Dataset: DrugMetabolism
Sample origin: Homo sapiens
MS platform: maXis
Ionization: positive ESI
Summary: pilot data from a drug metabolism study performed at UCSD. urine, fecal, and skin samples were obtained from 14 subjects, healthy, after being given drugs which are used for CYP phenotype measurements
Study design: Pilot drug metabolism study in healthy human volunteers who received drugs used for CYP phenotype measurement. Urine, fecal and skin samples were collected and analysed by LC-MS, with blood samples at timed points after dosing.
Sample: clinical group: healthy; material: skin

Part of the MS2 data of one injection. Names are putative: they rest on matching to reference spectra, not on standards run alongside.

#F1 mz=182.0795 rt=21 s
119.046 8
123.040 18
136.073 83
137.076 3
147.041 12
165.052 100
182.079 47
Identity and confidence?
Neutral formula C9H11NO3 ([M+H]+); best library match Tyrosine, SMILES NC(Cc1ccc(O)cc1)C(=O)O. Class: Carboxylic acids and derivatives.
Peaks: 165.052 C9H9O3+ loss of NH3 | 182.079 C9H12NO3+ precursor

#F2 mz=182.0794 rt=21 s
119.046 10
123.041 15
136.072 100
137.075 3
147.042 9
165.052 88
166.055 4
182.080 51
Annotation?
Level 2: Tyrosine | C9H11NO3 | [M+H]+ | NC(Cc1ccc(O)cc1)C(=O)O Regioisomers cannot be ruled out by MS2. Compound class: Organic acids and derivatives / Carboxylic acids and derivatives.
Peaks: 165.052 C9H9O3+ loss of NH3 | 182.080 C9H12NO3+ precursor

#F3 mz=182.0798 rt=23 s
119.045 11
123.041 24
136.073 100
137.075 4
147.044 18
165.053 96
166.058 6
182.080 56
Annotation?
Level 2: Tyrosine | C9H11NO3 | [M+H]+ | c1cc(O)ccc1CC(N)C(=O)O. Belongs to Carboxylic acids and derivatives.
Peaks: 147.044 C9H7O2+ loss of H2O + NH3 | 165.053 C9H9O3+ loss of NH3 | 182.080 C9H12NO3+ precursor

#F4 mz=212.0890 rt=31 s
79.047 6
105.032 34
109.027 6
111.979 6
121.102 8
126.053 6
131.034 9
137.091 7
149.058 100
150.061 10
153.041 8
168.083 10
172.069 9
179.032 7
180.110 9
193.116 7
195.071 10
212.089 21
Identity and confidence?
C8H15NNaO4+; most likely C8H15NO4 as [M+Na]+. No structure assigned. Another ion of the same compound would help confirm this.
Peaks: 131.034 C5H7O4+ loss of C3H8NNa | 149.058 C7H10NaO2+ loss of CH5NO2 | 212.089 C8H15NNaO4+ precursor

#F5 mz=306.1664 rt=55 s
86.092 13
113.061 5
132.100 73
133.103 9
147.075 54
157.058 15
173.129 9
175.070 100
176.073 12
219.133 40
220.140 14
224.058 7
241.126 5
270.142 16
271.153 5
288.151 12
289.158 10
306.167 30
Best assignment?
C12H24N3O6+; most likely C12H23N3O6 as [M+H]+. No structure assigned. Likely class: Polypeptides.
Ranked candidates for C12H23N3O6 [M+H]+: Ser-Ser-Leu, CC(C)CC(NC(=O)C(CO)NC(=O)C(N)CO)C(=O)O 30% | Ser-Ser-Ile, CCC(C)C(NC(=O)C(CO)NC(=O)C(N)CO)C(=O)O 11% | none of these 59%
Peaks: 132.100 C6H14NO2+ | 147.075 C5H11N2O3+ | 173.129 C8H17N2O2+ | 175.070 C6H11N2O4+ | 219.133 C9H19N2O4+ loss of C3H5NO2 | 270.142 C12H20N3O4+ loss of 2 H2O | 306.167 C12H24N3O6+ precursor

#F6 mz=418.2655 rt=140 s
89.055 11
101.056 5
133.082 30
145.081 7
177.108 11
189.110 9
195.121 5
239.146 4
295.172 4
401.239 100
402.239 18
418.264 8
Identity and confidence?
Composition C17H40NO10+; not identified further. Another ion of the same compound would help confirm this.
Peaks: 189.110 C9H17O4+ | 195.121 C8H19O5+ | 239.146 C10H23O6+ | 401.239 C17H37O10+ loss of NH3 | 418.264 C17H40NO10+ precursor

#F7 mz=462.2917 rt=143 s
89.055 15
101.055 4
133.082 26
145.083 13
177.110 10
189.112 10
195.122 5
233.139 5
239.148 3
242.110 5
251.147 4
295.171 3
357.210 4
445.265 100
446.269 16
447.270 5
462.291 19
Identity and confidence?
C19H44NO11+; most likely C19H40O11 as [M+NH4]+. No structure assigned. Likely class: Glycerolipids.
Ranked candidates for C19H40O11 [M+NH4]+: OCCOCCOCCOCCOCCOCC(O)COCCOCCOCCO (in silico) 6% | OCCOCCOCCOCCOCC(O)COCCOCCOCCOCCO (in silico) 4% | none of these 90%
Peaks: 189.112 C9H17O4+ | 195.122 C8H19O5+ | 233.139 C11H21O5+ | 445.265 C19H41O11+ loss of NH3 | 462.291 C19H44NO11+ precursor

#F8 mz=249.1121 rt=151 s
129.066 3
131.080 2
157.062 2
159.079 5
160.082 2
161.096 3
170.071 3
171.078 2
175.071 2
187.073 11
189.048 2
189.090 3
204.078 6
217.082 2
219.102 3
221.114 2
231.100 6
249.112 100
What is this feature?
Composition C14H17O4+; not identified further.
Peaks: 159.079 C11H11O+ loss of C3H6O3 | 161.096 C11H13O+ loss of C3H4O3 | 187.073 C12H11O2+ loss of C2H6O2 | 189.090 C12H13O2+ loss of C2H4O2 | 219.102 C13H15O3+ loss of CH2O | 231.100 C14H15O3+ loss of H2O | 249.112 C14H17O4+ precursor

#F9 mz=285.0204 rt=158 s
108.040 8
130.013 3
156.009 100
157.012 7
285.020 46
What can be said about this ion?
[M+H]+ of C10H9ClN4O2S: Sulfachloropyridazine, Nc1ccc(S(=O)(=O)Nc2ccc(Cl)nn2)cc1. Likely class: Benzene and substituted derivatives.
Ranked candidates for C10H9ClN4O2S [M+H]+: Sulfachloropyridazine, Nc1ccc(S(=O)(=O)Nc2ccc(Cl)nn2)cc1 90% | Sulfaclozine, Nc1ccc(S(=O)(=O)Nc2cncc(Cl)n2)cc1 4% | none of these 6%

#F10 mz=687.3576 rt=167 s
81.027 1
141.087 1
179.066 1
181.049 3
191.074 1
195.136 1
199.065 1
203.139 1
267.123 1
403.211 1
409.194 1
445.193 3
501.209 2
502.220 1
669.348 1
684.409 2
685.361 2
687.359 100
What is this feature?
Not annotated.

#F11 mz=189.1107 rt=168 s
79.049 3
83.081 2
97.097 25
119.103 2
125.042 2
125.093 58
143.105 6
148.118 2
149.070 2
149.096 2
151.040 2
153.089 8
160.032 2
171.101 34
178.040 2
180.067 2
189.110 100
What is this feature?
Level 2: Azelaic acid | C9H16O4 | [M+H]+ | C(CCCCC(=O)O)CCC(=O)O In shorthand, FA 9:1;O2. Compound class: Lipids and lipid-like molecules > Fatty Acyls.
Peaks: 143.105 C8H15O2+ loss of CH2O2 | 171.101 C9H15O3+ loss of H2O | 189.110 C9H17O4+ precursor

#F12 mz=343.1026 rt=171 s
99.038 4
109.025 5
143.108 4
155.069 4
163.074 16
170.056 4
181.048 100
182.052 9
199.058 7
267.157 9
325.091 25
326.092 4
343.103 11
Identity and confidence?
Composition C15H19O9+; not identified further.
Peaks: 163.074 C10H11O2+ | 181.048 C9H9O4+ | 199.058 C9H11O5+ | 325.091 C15H17O8+ loss of H2O | 343.103 C15H19O9+ precursor

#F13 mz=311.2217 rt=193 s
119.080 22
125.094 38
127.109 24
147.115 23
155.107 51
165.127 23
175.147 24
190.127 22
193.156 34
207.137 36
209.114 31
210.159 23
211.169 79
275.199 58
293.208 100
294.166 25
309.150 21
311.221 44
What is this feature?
Composition C18H31O4+; not identified further.
Peaks: 147.115 C11H15+ | 155.107 C9H15O2+ | 165.127 C11H17O+ | 175.147 C13H19+ | 193.156 C13H21O+ | 207.137 C13H19O2+ | 209.114 C12H17O3+ | 211.169 C13H23O2+ | 275.199 C18H27O2+ loss of 2 H2O | 293.208 C18H29O3+ loss of H2O | 311.221 C18H31O4+ precursor

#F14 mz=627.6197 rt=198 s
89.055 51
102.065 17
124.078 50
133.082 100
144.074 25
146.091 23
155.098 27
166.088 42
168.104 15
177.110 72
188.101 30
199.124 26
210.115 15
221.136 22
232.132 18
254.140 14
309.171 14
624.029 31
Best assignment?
Not annotated.

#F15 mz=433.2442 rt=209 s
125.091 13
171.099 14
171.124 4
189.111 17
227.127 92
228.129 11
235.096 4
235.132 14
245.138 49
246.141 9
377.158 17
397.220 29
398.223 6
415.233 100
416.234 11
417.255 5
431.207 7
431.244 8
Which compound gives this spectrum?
Tentative composition C21H37O9+.
Peaks: 189.111 C9H17O4+ | 227.127 C12H19O4+ | 235.096 C13H15O4+ | 235.132 C14H19O3+ | 245.138 C12H21O5+ | 397.220 C21H33O7+ loss of 2 H2O | 415.233 C21H35O8+ loss of H2O

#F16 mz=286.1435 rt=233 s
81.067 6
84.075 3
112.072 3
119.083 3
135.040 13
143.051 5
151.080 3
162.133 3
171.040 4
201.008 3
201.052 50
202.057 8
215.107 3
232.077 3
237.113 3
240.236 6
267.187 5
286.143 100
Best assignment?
Composition C17H20NO3+; not identified further. Likely class: Benzodioxoles.
Peaks: 201.052 C12H9O3+ loss of C5H11N | 215.107 C14H15O2+ loss of C3H5NO | 286.143 C17H20NO3+ precursor

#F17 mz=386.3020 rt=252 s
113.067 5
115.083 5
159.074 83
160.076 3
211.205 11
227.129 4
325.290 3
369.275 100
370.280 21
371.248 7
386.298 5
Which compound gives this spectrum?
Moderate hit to Citrulline-C14:0, CCCCCCCCCCCCCC(=O)NC(CCCNC(N)=O)C(=O)O; C20H39N3O4 as [M+H]+. The formula is firmer than the structure. Chain, branch and double-bond positions are not determined.
Peaks: 159.074 C6H11N2O3+ | 211.205 C14H27O+ | 369.275 C20H37N2O4+ loss of NH3 | 386.298 C20H40N3O4+ precursor

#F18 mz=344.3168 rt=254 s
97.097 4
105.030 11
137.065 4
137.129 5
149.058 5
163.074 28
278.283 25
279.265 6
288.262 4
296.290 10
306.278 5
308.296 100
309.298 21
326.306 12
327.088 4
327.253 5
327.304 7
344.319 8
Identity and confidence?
C20H42NO3+; most likely C20H41NO3 as [M+H]+. No structure assigned.
Peaks: 278.283 C19H36N+ loss of CH6O3 | 279.265 C19H35O+ loss of CH7NO2 | 296.290 C19H38NO+ loss of CH4O2 | 308.296 C20H38NO+ loss of 2 H2O | 326.306 C20H40NO2+ loss of H2O | 344.319 C20H42NO3+ precursor

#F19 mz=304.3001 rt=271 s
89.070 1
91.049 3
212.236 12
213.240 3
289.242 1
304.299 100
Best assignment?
[M]+ of C21H38N: Benzododecinium, CCCCCCCCCCCC[N+](C)(C)Cc1ccccc1, or an isomer much like it. Likely class: Benzene and substituted derivatives.
Ranked candidates for C21H38N [M]+: Benzododecinium, CCCCCCCCCCCC[N+](C)(C)Cc1ccccc1 94% | none of these 6%
Peaks: 212.236 C14H30N+ loss of C7H8 | 304.299 C21H38N+ precursor

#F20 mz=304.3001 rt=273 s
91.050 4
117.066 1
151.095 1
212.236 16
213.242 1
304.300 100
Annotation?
[M]+ of C21H38N: Benzododecinium, CCCCCCCCCCCC[N+](C)(C)Cc1ccccc1, or an isomer much like it. Likely class: Benzene and substituted derivatives.
Ranked candidates for C21H38N [M]+: Benzododecinium, CCCCCCCCCCCC[N+](C)(C)Cc1ccccc1 94% | none of these 6%
Peaks: 212.236 C14H30N+ loss of C7H8 | 304.300 C21H38N+ precursor

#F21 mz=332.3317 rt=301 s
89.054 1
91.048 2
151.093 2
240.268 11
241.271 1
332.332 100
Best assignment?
[M]+ of C23H42N: Benzyl-dimethyl-tetradecylammonium, CCCCCCCCCCCCCC[N+](C)(C)Cc1ccccc1, or an isomer much like it. Likely class: Benzene and substituted derivatives.
Ranked candidates for C23H42N [M]+: Benzyl-dimethyl-tetradecylammonium, CCCCCCCCCCCCCC[N+](C)(C)Cc1ccccc1 96% | none of these 4%
Peaks: 240.268 C16H34N+ loss of C7H8 | 332.332 C23H42N+ precursor

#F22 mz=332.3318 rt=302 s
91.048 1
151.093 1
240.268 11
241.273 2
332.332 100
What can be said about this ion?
[M]+ of C23H42N: Benzyl-dimethyl-tetradecylammonium, CCCCCCCCCCCCCC[N+](C)(C)Cc1ccccc1, or an isomer much like it. Likely class: Benzene and substituted derivatives.
Ranked candidates for C23H42N [M]+: Benzyl-dimethyl-tetradecylammonium, CCCCCCCCCCCCCC[N+](C)(C)Cc1ccccc1 97% | none of these 3%
Peaks: 240.268 C16H34N+ loss of C7H8 | 332.332 C23H42N+ precursor

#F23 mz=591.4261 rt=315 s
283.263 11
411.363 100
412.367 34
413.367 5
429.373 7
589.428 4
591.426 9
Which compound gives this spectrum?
C35H59O7+; most likely C35H58O7 as [M+H]+. No structure assigned.
Ranked candidates for C35H58O7 [M+H]+: CCC(CCC(C)C1CCC2C3C(=O)C=C4CC(OC5OC(CO)C(O)C(O)C5O)CCC4(C)C3CCC12C)C(C)C 47% | none of these 53%
Peaks: 283.263 C18H35O2+ | 411.363 C29H47O+ | 429.373 C29H49O2+ | 591.426 C35H59O7+ precursor

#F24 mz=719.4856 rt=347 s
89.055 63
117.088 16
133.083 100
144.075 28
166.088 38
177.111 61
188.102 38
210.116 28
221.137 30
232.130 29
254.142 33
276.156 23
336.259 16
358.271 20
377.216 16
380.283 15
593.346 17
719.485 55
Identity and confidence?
Not annotated.

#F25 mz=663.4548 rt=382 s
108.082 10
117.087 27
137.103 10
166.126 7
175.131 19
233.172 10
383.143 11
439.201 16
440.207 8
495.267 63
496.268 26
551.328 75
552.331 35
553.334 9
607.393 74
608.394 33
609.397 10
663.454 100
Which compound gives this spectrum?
Tentative: Tris(2,4-di-tert-butylphenyl)phosphate (C42H63O4P, [M+H]+), CC(C)(C)c1ccc(OP(=O)(Oc2ccc(C(C)(C)C)cc2C(C)(C)C)Oc2ccc(C(C)(C)C)cc2C(C)(C)C)c(C(C)(C)C)c1, or a close isomer. Class: Organic phosphoric acids and derivatives.
Peaks: 383.143 C22H24O4P+ | 439.201 C26H32O4P+ | 495.267 C30H40O4P+ | 551.328 C34H48O4P+ | 607.393 C38H56O4P+ loss of C4H8 | 663.454 C42H64O4P+ precursor

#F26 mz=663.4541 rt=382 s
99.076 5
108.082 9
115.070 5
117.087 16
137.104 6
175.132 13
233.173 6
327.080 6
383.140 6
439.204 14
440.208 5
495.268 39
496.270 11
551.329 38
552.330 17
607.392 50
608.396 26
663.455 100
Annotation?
Tentative: Tris(2,4-di-tert-butylphenyl)phosphate (C42H63O4P, [M+H]+), CC(C)(C)c1ccc(OP(=O)(Oc2ccc(C(C)(C)C)cc2C(C)(C)C)Oc2ccc(C(C)(C)C)cc2C(C)(C)C)c(C(C)(C)C)c1, or a close isomer. (Organic acids and derivatives / Organic phosphoric acids and derivatives).
Peaks: 383.140 C22H24O4P+ | 439.204 C26H32O4P+ | 495.268 C30H40O4P+ | 551.329 C34H48O4P+ | 607.392 C38H56O4P+ loss of C4H8 | 663.455 C42H64O4P+ precursor

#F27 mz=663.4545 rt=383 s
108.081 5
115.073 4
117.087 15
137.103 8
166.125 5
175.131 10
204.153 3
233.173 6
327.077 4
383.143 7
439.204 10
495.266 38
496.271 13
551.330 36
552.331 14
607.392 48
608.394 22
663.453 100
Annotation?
Tentative: Tris(2,4-di-tert-butylphenyl)phosphate (C42H63O4P, [M+H]+), CC(C)(C)c1ccc(OP(=O)(Oc2ccc(C(C)(C)C)cc2C(C)(C)C)Oc2ccc(C(C)(C)C)cc2C(C)(C)C)c(C(C)(C)C)c1, or a close isomer. Belongs to Organic acids and derivatives > Organic phosphoric acids and derivatives.
Peaks: 383.143 C22H24O4P+ | 439.204 C26H32O4P+ | 495.266 C30H40O4P+ | 551.330 C34H48O4P+ | 607.392 C38H56O4P+ loss of C4H8 | 663.453 C42H64O4P+ precursor

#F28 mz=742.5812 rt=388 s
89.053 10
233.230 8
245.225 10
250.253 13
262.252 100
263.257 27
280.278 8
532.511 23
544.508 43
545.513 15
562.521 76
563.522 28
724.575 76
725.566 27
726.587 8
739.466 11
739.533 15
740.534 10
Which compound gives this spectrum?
C42H80NO9+; most likely C42H79NO9 as [M+H]+. No structure assigned. Likely class: Sphingolipids.
Peaks: 245.225 C18H29+ | 250.253 C17H32N+ | 262.252 C18H32N+ | 532.511 C35H66NO2+ | 544.508 C36H66NO2+ | 562.521 C36H68NO3+ | 724.575 C42H78NO8+ loss of H2O

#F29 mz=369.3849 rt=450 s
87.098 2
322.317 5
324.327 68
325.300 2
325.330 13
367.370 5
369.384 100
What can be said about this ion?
C23H49N2O+; most likely C23H48N2O as [M+H]+. No structure assigned. Likely class: Fatty Acyls.
Ranked candidates for C23H48N2O [M+H]+: Stearamidopropyl dimethylamine, CCCCCCCCCCCCCCCCCC(=O)NCCCN(C)C 55% | none of these 45%
Peaks: 324.327 C21H42NO+ loss of C2H7N | 369.384 C23H49N2O+ precursor
